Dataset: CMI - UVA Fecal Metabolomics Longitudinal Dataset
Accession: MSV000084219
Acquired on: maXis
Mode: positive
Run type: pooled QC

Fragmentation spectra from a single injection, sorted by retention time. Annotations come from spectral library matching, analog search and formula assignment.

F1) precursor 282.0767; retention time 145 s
127.052;14
154.064;32 <C11H8N+>
182.060;296 <C12H8NO+>
183.064;44
193.006;16
194.060;46 <C13H8NO+ loss of C3H4O3>
195.068;20
210.055;184 <C13H8NO2+ loss of C3H4O2>
210.091;150 <C14H12NO+ loss of C2O3>
211.061;25
211.095;25
238.087;309 <C15H12NO2+ loss of CO2>
239.090;64
282.077;999 <C16H12NO4+ precursor>
Annotation: Likely formula C16H11NO4 ([M+H]+, ion C16H12NO4+). (p = 0.75)

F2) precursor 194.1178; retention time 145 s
98.058;35
100.989;41
107.048;89 <C7H7O+ loss of C4H9NO>
118.035;37
128.994;35
135.043;532 <C8H7O2+ loss of C3H9N>
136.931;65
147.994;56
150.128;31 <C10H16N+ loss of CO2>
165.055;53
167.071;51
172.095;48
185.054;41
194.117;999 <C11H16NO2+ precursor>
Annotation: Ion formula C11H16NO2+; adduct and structure open. (p = 0.91)

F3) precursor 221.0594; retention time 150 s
107.060;85 <C6H7N2+>
108.068;286 <C6H8N2+•>
109.073;27
159.080;31
169.062;37
170.070;34
185.082;394 <C10H9N4+ loss of HCl>
186.090;625 <C10H10N4+•>
187.093;68
221.060;999 <C10H10ClN4+ precursor>
Annotation: Likely formula C10H9ClN4 ([M+H]+, ion C10H10ClN4+). (p = 0.96).
Structure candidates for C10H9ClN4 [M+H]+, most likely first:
- 4-N-(6-chloropyridazin-3-yl)benzene-1,4-diamine, Nc1ccc(Nc2ccc(Cl)nn2)cc1: 29%
- 4-N-(5-chloropyrimidin-2-yl)benzene-1,4-diamine, Nc1ccc(Nc2ncc(Cl)cn2)cc1: 4%
- Nc1ccc(Nc2nccc(Cl)n2)cc1 (in silico): 3%
- none of these: 64%

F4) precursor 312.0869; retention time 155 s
105.034;38 <C7H5O+>
127.053;36
149.060;130 <C9H9O2+>
153.057;33
154.065;160 <C11H8N+>
182.060;697 <C12H8NO+>
183.064;138
207.068;37
210.056;529 <C13H8NO2+>
211.059;54
254.045;268 <C14H8NO4+ loss of C3H6O>
268.100;35
312.087;999 <C17H14NO5+ precursor>
Annotation: Ion C17H14NO5+; neutral C17H13NO5, RDBE 12; structure open.

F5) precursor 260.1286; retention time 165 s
170.059;75
172.113;97 <C12H14N+ loss of C3H4O3>
184.076;214 <C12H10NO+ loss of C3H8O2>
185.083;99
198.092;149 <C13H12NO+ loss of C2H6O2>
199.098;107 <C13H13NO+•>
200.070;117 <C12H10NO2+ loss of C3H8O>
200.108;108 <C13H14NO+ loss of C2H4O2>
228.103;999 <C14H14NO2+ loss of CH4O>
229.106;155
Annotation: Likely formula C15H17NO3 ([M+H]+, ion C15H18NO3+). (p = 0.91)

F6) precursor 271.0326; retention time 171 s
92.049;236 <C6H6N+ from *c1ccc(N)cc1>
108.044;369 <C6H6NO+>
116.028;83 <C3H6N3S+>
156.012;999 <C6H6NO2S+ from *S(=O)(=O)c1ccc(N)cc1>
157.015;85
158.007;41
271.032;246 <C9H11N4O2S2+ precursor>
Annotation: [M+H]+ of sulfamethizole (C9H10N4O2S2); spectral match. Cc1nnc(NS(=O)(=O)c2ccc(N)cc2)s1. Compound class: Benzenoids > Benzene and substituted derivatives.

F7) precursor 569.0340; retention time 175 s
92.049;96 <C6H6N+>
108.044;295 <C6H6NO+>
130.016;46
156.012;999 <C6H6NO2S+>
157.014;71
285.022;856
286.025;87
287.018;230
Annotation: Ion formula C20H19Cl2N8O4S2+; adduct and structure open. Likely class: Benzene and substituted derivatives. (p = 1.00)

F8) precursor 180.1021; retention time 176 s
84.080;35 <C5H10N+ loss of C5H4O2>
96.938;30
105.033;31 <C7H5O+ loss of C3H9NO>
133.089;42
134.093;50
136.115;44
140.010;32
141.025;33
147.067;31
154.944;34
160.072;34
162.092;409 <C10H12NO+ loss of H2O>
163.095;32
180.103;999 <C10H14NO2+ precursor>
Annotation: Likely formula C10H13NO2 ([M+H]+, ion C10H14NO2+). (p = 0.95)

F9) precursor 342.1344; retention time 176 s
105.033;309 <C7H5O+>
163.075;356 <C10H11O2+>
170.058;157 <C8H10O4+•>
182.060;672 <C12H8NO+>
198.092;366 <C13H12NO+>
210.055;321 <C13H8NO2+>
210.091;251 <C14H12NO+>
236.067;171 <C12H12O5+•>
238.084;528 <C12H14O5+•>
282.075;337 <C16H12NO4+ loss of C3H8O>
283.080;176
296.095;194
310.106;999 <C18H16NO4+ loss of CH4O>
311.118;180
Annotation: Ion formula C19H20NO5+; adduct and structure open. (p = 0.99)

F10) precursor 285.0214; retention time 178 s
92.049;128 <C6H6N+ from *c1ccc(N)cc1>
108.044;223 <C6H6NO+>
156.012;999 <C6H6NO2S+ from *S(=O)(=O)c1ccc(N)cc1>
157.014;79
285.023;187 <C10H10ClN4O2S+ precursor>
Annotation: Best structure, with high confidence: Sulfachloropyridazine, Nc1ccc(S(=O)(=O)Nc2ccc(Cl)nn2)cc1 (C10H9ClN4O2S, [M+H]+). Likely class: Benzene and substituted derivatives. (p = 0.91).
Structure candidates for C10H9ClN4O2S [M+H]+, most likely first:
- Sulfachloropyridazine, Nc1ccc(S(=O)(=O)Nc2ccc(Cl)nn2)cc1: 91%
- Sulfaclozine, Nc1ccc(S(=O)(=O)Nc2cncc(Cl)n2)cc1: 4%
- none of these: 5%

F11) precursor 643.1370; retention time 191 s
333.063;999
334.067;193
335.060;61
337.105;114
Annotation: Ion formula C24H28N8NaO8S2+; adduct and structure open. (p = 0.98)

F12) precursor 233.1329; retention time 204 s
91.054;314 <C7H7+>
105.069;176 <C8H9+>
117.071;163
155.086;66 <C12H11+ loss of C6H6>
178.078;79 <C14H10+•>
191.084;169 <C15H11+ loss of C3H6>
192.094;62 <C15H12+•>
202.078;135
203.086;84 <C16H11+ loss of C2H6>
204.093;105 <C16H12+•>
205.101;135 <C16H13+ loss of C2H4>
217.100;68 <C17H13+ loss of CH4>
218.111;128
233.134;999 <C18H17+ precursor>
Annotation: Ion formula C18H17+; adduct and structure open. (p = 1.00)

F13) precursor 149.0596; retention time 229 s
77.037;35
81.069;49
88.023;48
91.053;37 <C7H7+ loss of C2H2O2>
105.033;490 <C7H5O+ loss of C2H4O>
119.017;45
127.037;61
131.000;35
131.929;56
140.978;41
149.060;999 <C9H9O2+ precursor>
Annotation: Likely formula C9H8O2 ([M+H]+, ion C9H9O2+). (p = 0.97).
Structure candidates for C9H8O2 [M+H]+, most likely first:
- Vinyl benzoate, C=COC(=O)c1ccccc1: 8%
- 2,4-benzodioxepine, C1=c2ccccc2=COCO1: 7%
- 4,5-dihydrochromen-8-one, O=C1C=CCC2=C1OC=CC2: 3%
- none of these: 82%

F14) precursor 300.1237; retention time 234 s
184.112;303 <C13H14N+>
185.115;50
212.108;195 <C14H14NO+ loss of C3H4O3>
268.098;999 <C16H14NO3+ loss of CH4O>
269.102;165
286.108;77 <C16H16NO4+ loss of CH2>
Annotation: Likely formula C17H17NO4 ([M+H]+, ion C17H18NO4+). Likely class: Coumarins and derivatives. (p = 0.99).
Structure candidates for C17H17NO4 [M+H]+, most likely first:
- COC(=O)c1cc2cc3c4c(c2oc1=O)CCCN4CCC3 (in silico): 20%
- none of these: 80%

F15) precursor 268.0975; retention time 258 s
128.061;36
154.066;30 <C11H8N+>
156.081;98 <C11H10N+>
168.081;31 <C12H10N+>
182.096;51 <C13H12N+ loss of C3H2O3>
184.113;710 <C13H14N+ loss of C3O3>
185.116;69
212.107;296 <C14H14NO+ loss of C2O2>
213.111;44
268.098;999 <C16H14NO3+ precursor>
Annotation: Ion formula C16H14NO3+; adduct and structure open. Likely class: Coumarins and derivatives. (p = 0.96)

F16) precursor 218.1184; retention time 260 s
134.059;14 <C8H8NO+ loss of C5H8O>
147.069;18
160.077;20
162.091;110 <C10H12NO+ loss of C3H4O>
172.113;25 <C12H14N+ loss of CH2O2>
184.111;33
188.107;37 <C12H14NO+ loss of CH2O>
189.113;40
190.087;57 <C11H12NO2+ loss of C2H4>
190.124;31
200.110;16
204.065;34
215.069;15
218.118;999 <C13H16NO2+ precursor>
Annotation: Likely formula C13H15NO2 ([M+H]+, ion C13H16NO2+). (p = 0.97).
Structure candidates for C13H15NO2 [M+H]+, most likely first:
- O=Cc1cc2c3c(c1O)CCCN3CCC2: 49%
- O=CC1CCN2CCCc3c(O)ccc1c32: 5%
- O=CC1(O)CCN2CCCc3cccc1c32: 3%
- none of these: 43%

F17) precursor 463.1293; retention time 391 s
149.043;179 <C6H10FOS+>
191.005;235
207.034;322
209.010;214
223.063;999
225.044;743
226.046;95
248.992;132
266.998;111
283.027;201
297.085;162
299.063;868
300.062;171
355.071;197
Annotation: Ion formula C23H22F3N2O3S+; adduct and structure open. (p = 0.92)

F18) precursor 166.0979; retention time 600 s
78.929;57
84.060;64
86.097;54
92.980;52
106.065;56 <C7H8N+ loss of CH4N2O>
108.081;57 <C7H10N+ loss of CH2N2O>
124.087;999 <C6H10N3+ loss of C2H2O>
125.071;59 <C6H9N2O+ loss of C2H3N>
126.071;57
150.126;57
166.097;327 <C8H12N3O+ precursor>
Annotation: Likely formula C8H11N3O ([M+H]+, ion C8H12N3O+). (p = 0.95).
Structure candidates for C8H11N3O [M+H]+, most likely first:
- N-(4,6-dimethylpyrimidin-2-yl)acetamide, CC(=O)Nc1nc(C)cc(C)n1: 15%
- none of these: 85%
